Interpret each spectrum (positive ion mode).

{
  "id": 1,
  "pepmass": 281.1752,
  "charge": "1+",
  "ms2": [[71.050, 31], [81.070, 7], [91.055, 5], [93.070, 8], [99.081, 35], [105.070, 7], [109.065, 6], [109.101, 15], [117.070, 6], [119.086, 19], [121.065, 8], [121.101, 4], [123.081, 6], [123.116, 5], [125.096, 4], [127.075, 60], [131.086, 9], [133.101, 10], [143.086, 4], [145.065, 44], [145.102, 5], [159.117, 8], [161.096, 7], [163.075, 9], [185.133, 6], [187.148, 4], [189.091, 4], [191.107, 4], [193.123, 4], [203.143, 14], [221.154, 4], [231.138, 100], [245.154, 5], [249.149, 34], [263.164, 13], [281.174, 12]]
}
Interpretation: Ion formula C16H25O4+; adduct and structure open. Elutes at 197 s.
Annotated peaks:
  71.050 = C4H7O+
  81.070 = C6H9+
  91.055 = C7H7+
  93.070 = C7H9+
  99.081 = C6H11O+
  105.070 = C8H9+
  109.065 = C7H9O+
  109.101 = C8H13+
  117.070 = C9H9+
  119.086 = C9H11+
  121.065 = C8H9O+
  123.081 = C8H11O+
  123.116 = C9H15+
  125.096 = C8H13O+
  127.075 = C7H11O2+
  131.086 = C10H11+
  133.101 = C10H13+
  145.065 = C10H9O+
  145.102 = C11H13+
  159.117 = C12H15+
  161.096 = C11H13O+
  163.075 = C10H11O2+
  185.133 = C14H17+ (loss of C2H8O4)
  187.148 = C14H19+ (loss of C2H6O4)
  191.107 = C12H15O2+ (loss of C4H10O2)
  203.143 = C14H19O+ (loss of C2H6O3)
  221.154 = C14H21O2+ (loss of C2H4O2)
  231.138 = C15H19O2+ (loss of CH6O2)
  245.154 = C16H21O2+ (loss of 2 H2O)
  249.149 = C15H21O3+ (loss of CH4O)
  263.164 = C16H23O3+ (loss of H2O)
  281.174 = precursor

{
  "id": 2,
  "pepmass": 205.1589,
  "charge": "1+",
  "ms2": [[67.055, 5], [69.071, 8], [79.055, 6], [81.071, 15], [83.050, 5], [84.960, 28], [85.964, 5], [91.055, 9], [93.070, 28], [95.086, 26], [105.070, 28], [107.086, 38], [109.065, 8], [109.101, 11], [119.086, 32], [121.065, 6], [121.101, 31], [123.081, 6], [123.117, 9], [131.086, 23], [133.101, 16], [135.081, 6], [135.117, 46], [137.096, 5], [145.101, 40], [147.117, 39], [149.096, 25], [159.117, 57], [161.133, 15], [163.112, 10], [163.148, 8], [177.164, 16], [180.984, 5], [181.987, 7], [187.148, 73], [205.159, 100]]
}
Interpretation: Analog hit: 1-methyl-4-(6-methylhept-5-en-2-yl)-2,3-dioxabicyclo[2.2.2]oct-5-ene | CC(C)=CCCC(C)C12C=CC(C)(CC1)OO2 | [M+H-H2O]+ | delta -14.0157 | -CH2. (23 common, 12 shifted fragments) That gives C14H21O+. The link is tentative. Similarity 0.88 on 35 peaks. Elutes at 194 s.
Annotated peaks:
  67.055 = C5H7+
  69.071 = C5H9+
  79.055 = C6H7+
  81.071 = C6H9+
  83.050 = C5H7O+
  91.055 = C7H7+
  93.070 = C7H9+
  95.086 = C7H11+
  105.070 = C8H9+
  107.086 = C8H11+ (loss of C6H10O)
  109.065 = C7H9O+ (loss of C7H12)
  109.101 = C8H13+ (loss of C6H8O)
  119.086 = C9H11+ (loss of C5H10O)
  121.065 = C8H9O+ (loss of C6H12)
  121.101 = C9H13+ (loss of C5H8O)
  123.081 = C8H11O+ (loss of C6H10)
  123.117 = C9H15+ (loss of C5H6O)
  131.086 = C10H11+ (loss of C4H10O)
  133.101 = C10H13+ (loss of C4H8O)
  135.081 = C9H11O+ (loss of C5H10)
  135.117 = C10H15+ (loss of C4H6O)
  137.096 = C9H13O+ (loss of C5H8)
  145.101 = C11H13+ (loss of C3H8O)
  147.117 = C11H15+ (loss of C3H6O)
  149.096 = C10H13O+ (loss of C4H8)
  159.117 = C12H15+ (loss of C2H6O)
  161.133 = C12H17+ (loss of C2H4O)
  163.112 = C11H15O+ (loss of C3H6)
  163.148 = C12H19+ (loss of C2H2O)
  177.164 = C13H21+ (loss of CO)
  187.148 = C14H19+ (loss of H2O)
  205.159 = precursor

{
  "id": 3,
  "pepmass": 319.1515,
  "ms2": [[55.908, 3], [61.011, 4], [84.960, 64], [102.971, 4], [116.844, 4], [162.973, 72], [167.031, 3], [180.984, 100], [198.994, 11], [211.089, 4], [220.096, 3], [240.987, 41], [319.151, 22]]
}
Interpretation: No confident match or formula. Elutes at 179 s.

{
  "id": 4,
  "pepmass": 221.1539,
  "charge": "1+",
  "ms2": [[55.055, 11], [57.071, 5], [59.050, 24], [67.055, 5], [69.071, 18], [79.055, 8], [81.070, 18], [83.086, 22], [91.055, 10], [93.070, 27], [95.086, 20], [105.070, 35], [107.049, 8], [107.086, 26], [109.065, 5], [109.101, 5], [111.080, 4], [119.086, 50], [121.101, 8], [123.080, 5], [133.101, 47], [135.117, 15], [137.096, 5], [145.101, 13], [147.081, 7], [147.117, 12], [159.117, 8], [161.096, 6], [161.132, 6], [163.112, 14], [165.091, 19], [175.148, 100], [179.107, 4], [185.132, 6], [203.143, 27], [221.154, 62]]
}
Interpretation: Ion formula C14H21O2+; adduct and structure open. Elutes at 195 s.
Annotated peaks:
  55.055 = C4H7+
  57.071 = C4H9+
  59.050 = C3H7O+
  67.055 = C5H7+
  69.071 = C5H9+
  79.055 = C6H7+
  81.070 = C6H9+
  83.086 = C6H11+
  91.055 = C7H7+
  93.070 = C7H9+
  95.086 = C7H11+
  105.070 = C8H9+
  107.049 = C7H7O+
  107.086 = C8H11+
  109.065 = C7H9O+
  109.101 = C8H13+
  111.080 = C7H11O+
  119.086 = C9H11+
  121.101 = C9H13+
  123.080 = C8H11O+ (loss of C6H10O)
  133.101 = C10H13+ (loss of C4H8O2)
  135.117 = C10H15+ (loss of C4H6O2)
  137.096 = C9H13O+ (loss of C5H8O)
  145.101 = C11H13+ (loss of C3H8O2)
  147.081 = C10H11O+ (loss of C4H10O)
  147.117 = C11H15+ (loss of C3H6O2)
  159.117 = C12H15+ (loss of C2H6O2)
  161.096 = C11H13O+ (loss of C3H8O)
  161.132 = C12H17+ (loss of C2H4O2)
  163.112 = C11H15O+ (loss of C3H6O)
  165.091 = C10H13O2+ (loss of C4H8)
  175.148 = C13H19+ (loss of CH2O2)
  179.107 = C11H15O2+ (loss of C3H6)
  185.132 = C14H17+ (loss of 2 H2O)
  203.143 = C14H19O+ (loss of H2O)
  221.154 = precursor

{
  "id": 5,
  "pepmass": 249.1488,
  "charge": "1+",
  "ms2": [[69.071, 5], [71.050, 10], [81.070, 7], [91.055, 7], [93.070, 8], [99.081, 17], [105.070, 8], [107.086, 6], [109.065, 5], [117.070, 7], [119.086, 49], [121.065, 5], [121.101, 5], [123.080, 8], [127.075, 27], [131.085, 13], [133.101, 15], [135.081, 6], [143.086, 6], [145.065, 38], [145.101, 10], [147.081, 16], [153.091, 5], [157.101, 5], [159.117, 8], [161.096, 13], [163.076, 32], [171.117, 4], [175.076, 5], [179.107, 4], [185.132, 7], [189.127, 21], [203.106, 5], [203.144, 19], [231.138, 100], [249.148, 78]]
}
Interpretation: Ion formula C15H21O3+; adduct and structure open. May be an in-source fragment of scan 1. Elutes at 195 s.
Annotated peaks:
  69.071 = C5H9+
  71.050 = C4H7O+
  81.070 = C6H9+
  91.055 = C7H7+
  93.070 = C7H9+
  99.081 = C6H11O+
  105.070 = C8H9+
  107.086 = C8H11+
  109.065 = C7H9O+
  117.070 = C9H9+
  119.086 = C9H11+
  121.065 = C8H9O+
  121.101 = C9H13+
  123.080 = C8H11O+
  127.075 = C7H11O2+
  131.085 = C10H11+
  133.101 = C10H13+
  135.081 = C9H11O+
  143.086 = C11H11+
  145.065 = C10H9O+
  145.101 = C11H13+
  147.081 = C10H11O+
  153.091 = C9H13O2+ (loss of C6H8O)
  157.101 = C12H13+ (loss of C3H8O3)
  159.117 = C12H15+ (loss of C3H6O3)
  161.096 = C11H13O+ (loss of C4H8O2)
  163.076 = C10H11O2+ (loss of C5H10O)
  171.117 = C13H15+ (loss of C2H6O3)
  175.076 = C11H11O2+ (loss of C4H10O)
  179.107 = C11H15O2+ (loss of C4H6O)
  185.132 = C14H17+ (loss of CH2O2 + H2O)
  189.127 = C13H17O+ (loss of C2H4O2)
  203.106 = C13H15O2+ (loss of C2H6O)
  203.144 = C14H19O+ (loss of CH2O2)
  231.138 = C15H19O2+ (loss of H2O)
  249.148 = precursor

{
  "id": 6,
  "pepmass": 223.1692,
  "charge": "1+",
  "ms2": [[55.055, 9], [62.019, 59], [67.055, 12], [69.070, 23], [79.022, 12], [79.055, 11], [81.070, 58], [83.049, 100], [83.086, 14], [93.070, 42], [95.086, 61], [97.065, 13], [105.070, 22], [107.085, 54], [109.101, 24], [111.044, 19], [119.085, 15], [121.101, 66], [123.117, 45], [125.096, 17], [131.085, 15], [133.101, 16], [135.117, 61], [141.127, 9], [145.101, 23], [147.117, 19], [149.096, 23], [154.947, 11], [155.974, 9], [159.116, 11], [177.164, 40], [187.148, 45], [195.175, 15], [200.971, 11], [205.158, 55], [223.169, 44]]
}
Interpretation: Ion formula C14H23O2+; adduct and structure open. Elutes at 191 s.
Annotated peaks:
  55.055 = C4H7+
  67.055 = C5H7+
  69.070 = C5H9+
  79.055 = C6H7+
  81.070 = C6H9+
  83.049 = C5H7O+
  83.086 = C6H11+
  93.070 = C7H9+
  95.086 = C7H11+
  97.065 = C6H9O+
  105.070 = C8H9+
  107.085 = C8H11+
  109.101 = C8H13+
  111.044 = C6H7O2+
  119.085 = C9H11+
  121.101 = C9H13+
  123.117 = C9H15+
  125.096 = C8H13O+ (loss of C6H10O)
  133.101 = C10H13+ (loss of C4H10O2)
  135.117 = C10H15+ (loss of C4H8O2)
  141.127 = C9H17O+ (loss of C5H6O)
  145.101 = C11H13+ (loss of C3H10O2)
  147.117 = C11H15+ (loss of C3H8O2)
  149.096 = C10H13O+ (loss of C4H10O)
  159.116 = C12H15+ (loss of C2H8O2)
  177.164 = C13H21+ (loss of CH2O2)
  187.148 = C14H19+ (loss of 2 H2O)
  195.175 = C13H23O+ (loss of CO)
  205.158 = C14H21O+ (loss of H2O)
  223.169 = precursor

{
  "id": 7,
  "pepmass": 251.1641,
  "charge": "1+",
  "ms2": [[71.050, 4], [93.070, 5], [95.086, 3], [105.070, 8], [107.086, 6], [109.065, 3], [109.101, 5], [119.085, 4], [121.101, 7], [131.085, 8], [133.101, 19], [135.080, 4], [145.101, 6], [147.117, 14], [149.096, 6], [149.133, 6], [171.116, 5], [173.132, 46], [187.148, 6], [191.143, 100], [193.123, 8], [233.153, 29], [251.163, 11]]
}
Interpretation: C15H23O3+; most likely C15H22O3 as [M+H]+. No structure assigned. Elutes at 191 s.
Annotated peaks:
  71.050 = C4H7O+
  93.070 = C7H9+
  105.070 = C8H9+
  107.086 = C8H11+
  109.101 = C8H13+
  119.085 = C9H11+
  121.101 = C9H13+
  131.085 = C10H11+
  133.101 = C10H13+
  145.101 = C11H13+
  147.117 = C11H15+
  149.096 = C10H13O+
  149.133 = C11H17+
  171.116 = C13H15+ (loss of C2H8O3)
  173.132 = C13H17+ (loss of C2H6O3)
  187.148 = C14H19+ (loss of CH2O2 + H2O)
  191.143 = C13H19O+ (loss of C2H4O2)
  193.123 = C12H17O2+ (loss of C3H6O)
  233.153 = C15H21O2+ (loss of H2O)
  251.163 = precursor

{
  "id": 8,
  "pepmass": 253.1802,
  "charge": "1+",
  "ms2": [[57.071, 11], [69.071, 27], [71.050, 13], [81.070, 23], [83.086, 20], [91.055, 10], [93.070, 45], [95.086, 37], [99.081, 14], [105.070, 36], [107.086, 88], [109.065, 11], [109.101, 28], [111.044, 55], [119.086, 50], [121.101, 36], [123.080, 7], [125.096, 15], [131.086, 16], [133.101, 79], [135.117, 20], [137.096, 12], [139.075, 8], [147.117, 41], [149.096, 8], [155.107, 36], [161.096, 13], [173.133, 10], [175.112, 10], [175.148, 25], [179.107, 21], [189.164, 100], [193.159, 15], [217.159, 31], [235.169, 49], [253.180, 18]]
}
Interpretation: C15H25O3+; most likely C15H24O3 as [M+H]+. No structure assigned. Elutes at 197 s.
Annotated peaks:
  57.071 = C4H9+
  69.071 = C5H9+
  71.050 = C4H7O+
  81.070 = C6H9+
  83.086 = C6H11+
  91.055 = C7H7+
  93.070 = C7H9+
  95.086 = C7H11+
  99.081 = C6H11O+
  105.070 = C8H9+
  107.086 = C8H11+
  109.065 = C7H9O+
  109.101 = C8H13+
  111.044 = C6H7O2+
  119.086 = C9H11+
  121.101 = C9H13+
  123.080 = C8H11O+
  125.096 = C8H13O+
  131.086 = C10H11+
  133.101 = C10H13+
  135.117 = C10H15+
  137.096 = C9H13O+
  139.075 = C8H11O2+
  147.117 = C11H15+
  149.096 = C10H13O+
  155.107 = C9H15O2+ (loss of C6H10O)
  173.133 = C13H17+ (loss of C2H8O3)
  175.112 = C12H15O+ (loss of C3H10O2)
  175.148 = C13H19+ (loss of C2H6O3)
  179.107 = C11H15O2+ (loss of C4H10O)
  189.164 = C14H21+ (loss of CH2O2 + H2O)
  193.159 = C13H21O+ (loss of C2H4O2)
  217.159 = C15H21O+ (loss of 2 H2O)
  235.169 = C15H23O2+ (loss of H2O)
  253.180 = precursor

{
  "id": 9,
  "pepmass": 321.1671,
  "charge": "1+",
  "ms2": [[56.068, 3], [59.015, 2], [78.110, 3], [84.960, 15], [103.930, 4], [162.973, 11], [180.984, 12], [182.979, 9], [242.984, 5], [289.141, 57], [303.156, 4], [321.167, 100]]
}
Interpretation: C16H26NaO5+; most likely C16H26O5 as [M+Na]+. No structure assigned. Elutes at 152 s.
Annotated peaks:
  289.141 = C15H22NaO4+ (loss of CH4O)
  303.156 = C16H24NaO4+ (loss of H2O)
  321.167 = precursor

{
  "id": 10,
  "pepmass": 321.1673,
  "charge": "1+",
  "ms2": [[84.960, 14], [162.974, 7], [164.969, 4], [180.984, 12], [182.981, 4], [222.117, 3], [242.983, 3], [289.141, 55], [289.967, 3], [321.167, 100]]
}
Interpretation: C16H26NaO5+; most likely C16H26O5 as [M+Na]+. No structure assigned. Elutes at 155 s.
Annotated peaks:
  289.141 = C15H22NaO4+ (loss of CH4O)
  321.167 = precursor

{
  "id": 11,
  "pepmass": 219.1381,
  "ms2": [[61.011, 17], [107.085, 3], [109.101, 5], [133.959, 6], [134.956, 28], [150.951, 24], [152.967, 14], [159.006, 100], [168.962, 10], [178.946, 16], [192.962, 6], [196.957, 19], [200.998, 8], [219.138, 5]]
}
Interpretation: Unassigned. Elutes at 184 s.

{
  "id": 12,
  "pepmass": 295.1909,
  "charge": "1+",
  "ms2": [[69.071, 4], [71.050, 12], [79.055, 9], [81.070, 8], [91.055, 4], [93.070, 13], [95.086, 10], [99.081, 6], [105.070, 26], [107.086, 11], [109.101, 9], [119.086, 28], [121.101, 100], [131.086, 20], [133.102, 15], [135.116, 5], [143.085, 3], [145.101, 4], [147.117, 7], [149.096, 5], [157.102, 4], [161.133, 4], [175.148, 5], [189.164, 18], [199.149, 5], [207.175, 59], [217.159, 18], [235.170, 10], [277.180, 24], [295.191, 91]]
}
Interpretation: C17H27O4+; most likely C17H26O4 as [M+H]+. No structure assigned. Elutes at 197 s.
Annotated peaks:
  71.050 = C4H7O+
  79.055 = C6H7+
  81.070 = C6H9+
  93.070 = C7H9+
  95.086 = C7H11+
  99.081 = C6H11O+
  105.070 = C8H9+
  107.086 = C8H11+
  109.101 = C8H13+
  119.086 = C9H11+
  121.101 = C9H13+
  131.086 = C10H11+
  133.102 = C10H13+
  135.116 = C10H15+
  145.101 = C11H13+
  147.117 = C11H15+
  149.096 = C10H13O+
  157.102 = C12H13+
  161.133 = C12H17+
  175.148 = C13H19+
  189.164 = C14H21+
  199.149 = C15H19+ (loss of C2H8O4)
  207.175 = C14H23O+ (loss of C3H4O3)
  217.159 = C15H21O+ (loss of C2H6O3)
  235.170 = C15H23O2+ (loss of C2H4O2)
  277.180 = C17H25O3+ (loss of H2O)
  295.191 = precursor

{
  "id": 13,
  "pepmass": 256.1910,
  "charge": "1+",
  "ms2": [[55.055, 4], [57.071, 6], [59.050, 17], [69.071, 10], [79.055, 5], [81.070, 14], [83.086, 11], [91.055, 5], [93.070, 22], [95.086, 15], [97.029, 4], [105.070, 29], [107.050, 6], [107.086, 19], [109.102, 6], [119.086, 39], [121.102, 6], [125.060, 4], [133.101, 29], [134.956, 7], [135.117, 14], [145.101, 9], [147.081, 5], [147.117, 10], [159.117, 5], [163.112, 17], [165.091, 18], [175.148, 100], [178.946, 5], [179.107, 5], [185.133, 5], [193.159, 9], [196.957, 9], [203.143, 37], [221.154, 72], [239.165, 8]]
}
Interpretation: C14H26NO3+; most likely C14H22O3 as [M+NH4]+. No structure assigned. Elutes at 196 s.
Annotated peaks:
  57.071 = C4H9+
  59.050 = C3H7O+
  69.071 = C5H9+
  79.055 = C6H7+
  81.070 = C6H9+
  83.086 = C6H11+
  91.055 = C7H7+
  93.070 = C7H9+
  95.086 = C7H11+
  97.029 = C5H5O2+
  105.070 = C8H9+
  107.050 = C7H7O+
  107.086 = C8H11+
  109.102 = C8H13+
  119.086 = C9H11+
  121.102 = C9H13+
  125.060 = C7H9O2+
  133.101 = C10H13+
  135.117 = C10H15+
  145.101 = C11H13+
  147.117 = C11H15+
  159.117 = C12H15+ (loss of C2H11NO3)
  163.112 = C11H15O+ (loss of C3H11NO2)
  175.148 = C13H19+ (loss of CH7NO3)
  179.107 = C11H15O2+ (loss of C3H11NO)
  185.133 = C14H17+ (loss of H9NO3)
  193.159 = C13H21O+ (loss of CH5NO2)
  203.143 = C14H19O+ (loss of 2 H2O + NH3)
  221.154 = C14H21O2+ (loss of H2O + NH3)
  239.165 = C14H23O3+ (loss of NH3)

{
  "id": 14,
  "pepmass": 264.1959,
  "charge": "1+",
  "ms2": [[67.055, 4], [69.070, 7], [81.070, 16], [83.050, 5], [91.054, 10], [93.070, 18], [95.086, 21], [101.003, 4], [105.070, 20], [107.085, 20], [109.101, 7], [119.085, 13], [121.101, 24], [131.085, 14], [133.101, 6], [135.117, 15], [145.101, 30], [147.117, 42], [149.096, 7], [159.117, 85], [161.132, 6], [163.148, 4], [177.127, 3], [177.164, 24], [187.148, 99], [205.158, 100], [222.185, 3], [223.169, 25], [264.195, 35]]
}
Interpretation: Ion formula C16H26NO2+; adduct and structure open. Elutes at 191 s.
Annotated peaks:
  69.070 = C5H9+
  81.070 = C6H9+
  83.050 = C5H7O+
  91.054 = C7H7+
  93.070 = C7H9+
  95.086 = C7H11+
  105.070 = C8H9+
  107.085 = C8H11+
  109.101 = C8H13+
  119.085 = C9H11+
  121.101 = C9H13+
  131.085 = C10H11+
  133.101 = C10H13+
  135.117 = C10H15+
  145.101 = C11H13+
  147.117 = C11H15+
  149.096 = C10H13O+
  159.117 = C12H15+
  161.132 = C12H17+
  163.148 = C12H19+
  177.164 = C13H21+ (loss of C3H5NO2)
  187.148 = C14H19+ (loss of C2H7NO2)
  205.158 = C14H21O+ (loss of C2H5NO)
  223.169 = C14H23O2+ (loss of C2H3N)
  264.195 = precursor

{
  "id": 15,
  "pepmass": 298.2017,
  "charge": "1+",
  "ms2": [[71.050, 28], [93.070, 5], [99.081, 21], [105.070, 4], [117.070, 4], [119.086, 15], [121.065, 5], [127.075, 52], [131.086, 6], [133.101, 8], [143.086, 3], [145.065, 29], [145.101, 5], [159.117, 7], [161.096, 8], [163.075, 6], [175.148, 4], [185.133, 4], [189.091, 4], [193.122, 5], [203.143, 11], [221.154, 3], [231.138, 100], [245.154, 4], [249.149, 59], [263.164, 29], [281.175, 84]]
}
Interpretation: C16H28NO4+; most likely C16H24O4 as [M+NH4]+. No structure assigned. Elutes at 195 s.
Annotated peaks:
  71.050 = C4H7O+
  93.070 = C7H9+
  99.081 = C6H11O+
  119.086 = C9H11+
  121.065 = C8H9O+
  127.075 = C7H11O2+
  131.086 = C10H11+
  133.101 = C10H13+
  145.065 = C10H9O+
  145.101 = C11H13+
  159.117 = C12H15+
  161.096 = C11H13O+
  163.075 = C10H11O2+
  175.148 = C13H19+
  193.122 = C12H17O2+
  203.143 = C14H19O+ (loss of C2H9NO3)
  231.138 = C15H19O2+ (loss of CH9NO2)
  245.154 = C16H21O2+ (loss of 2 H2O + NH3)
  249.149 = C15H21O3+ (loss of CH7NO)
  263.164 = C16H23O3+ (loss of H2O + NH3)
  281.175 = C16H25O4+ (loss of NH3)

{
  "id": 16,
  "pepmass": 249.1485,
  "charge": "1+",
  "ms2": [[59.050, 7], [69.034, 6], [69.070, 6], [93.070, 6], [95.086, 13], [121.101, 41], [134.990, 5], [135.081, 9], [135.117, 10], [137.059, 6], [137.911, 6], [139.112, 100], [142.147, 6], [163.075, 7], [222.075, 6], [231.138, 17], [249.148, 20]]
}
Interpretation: Ion formula C15H21O3+; adduct and structure open. Elutes at 184 s.
Annotated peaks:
  59.050 = C3H7O+
  69.034 = C4H5O+
  69.070 = C5H9+
  93.070 = C7H9+
  95.086 = C7H11+
  121.101 = C9H13+
  135.081 = C9H11O+
  135.117 = C10H15+
  137.059 = C8H9O2+
  139.112 = C9H15O+
  163.075 = C10H11O2+ (loss of C5H10O)
  231.138 = C15H19O2+ (loss of H2O)
  249.148 = precursor

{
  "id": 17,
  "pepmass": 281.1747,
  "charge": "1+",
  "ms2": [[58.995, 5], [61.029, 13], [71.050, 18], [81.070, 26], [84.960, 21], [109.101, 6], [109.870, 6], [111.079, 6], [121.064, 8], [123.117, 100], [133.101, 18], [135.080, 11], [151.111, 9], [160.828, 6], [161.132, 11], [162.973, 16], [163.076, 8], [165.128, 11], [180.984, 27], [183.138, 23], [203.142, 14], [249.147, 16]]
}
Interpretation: Ion formula C16H25O4+; adduct and structure open. Elutes at 155 s.
Annotated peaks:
  61.029 = C2H5O2+
  71.050 = C4H7O+
  81.070 = C6H9+
  109.101 = C8H13+
  111.079 = C7H11O+
  121.064 = C8H9O+
  123.117 = C9H15+
  133.101 = C10H13+
  135.080 = C9H11O+
  151.111 = C10H15O+
  161.132 = C12H17+
  163.076 = C10H11O2+
  165.128 = C11H17O+
  183.138 = C11H19O2+ (loss of C5H6O2)
  203.142 = C14H19O+ (loss of C2H6O3)
  249.147 = C15H21O3+ (loss of CH4O)

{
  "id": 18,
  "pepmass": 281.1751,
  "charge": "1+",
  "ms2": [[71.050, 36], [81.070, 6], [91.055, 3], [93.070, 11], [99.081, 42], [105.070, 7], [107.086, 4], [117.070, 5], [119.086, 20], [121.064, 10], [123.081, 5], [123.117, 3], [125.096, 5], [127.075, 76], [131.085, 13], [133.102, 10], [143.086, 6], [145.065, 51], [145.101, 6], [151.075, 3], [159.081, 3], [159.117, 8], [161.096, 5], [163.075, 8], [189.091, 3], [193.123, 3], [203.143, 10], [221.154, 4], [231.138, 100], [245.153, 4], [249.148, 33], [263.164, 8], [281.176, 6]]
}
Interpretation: Ion formula C16H25O4+; adduct and structure open. Elutes at 194 s.
Annotated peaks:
  71.050 = C4H7O+
  81.070 = C6H9+
  93.070 = C7H9+
  99.081 = C6H11O+
  105.070 = C8H9+
  117.070 = C9H9+
  119.086 = C9H11+
  121.064 = C8H9O+
  123.081 = C8H11O+
  125.096 = C8H13O+
  127.075 = C7H11O2+
  131.085 = C10H11+
  133.102 = C10H13+
  143.086 = C11H11+
  145.065 = C10H9O+
  145.101 = C11H13+
  159.117 = C12H15+
  161.096 = C11H13O+
  163.075 = C10H11O2+
  203.143 = C14H19O+ (loss of C2H6O3)
  231.138 = C15H19O2+ (loss of CH6O2)
  245.153 = C16H21O2+ (loss of 2 H2O)
  249.148 = C15H21O3+ (loss of CH4O)
  263.164 = C16H23O3+ (loss of H2O)
  281.176 = precursor

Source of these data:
Mass spectrometer: LTQ Orbitrap
Study design: A collection of pure natural compounds isolated from plants by a company, analysed by MS/MS for a spectral library. There is no experimental comparison between groups.
Method: positive mode, LTQ Orbitrap
Material: pure plant-isolated natural compound
Run type: standard
Dataset: MSMS-Chooser-[PF017811-01]
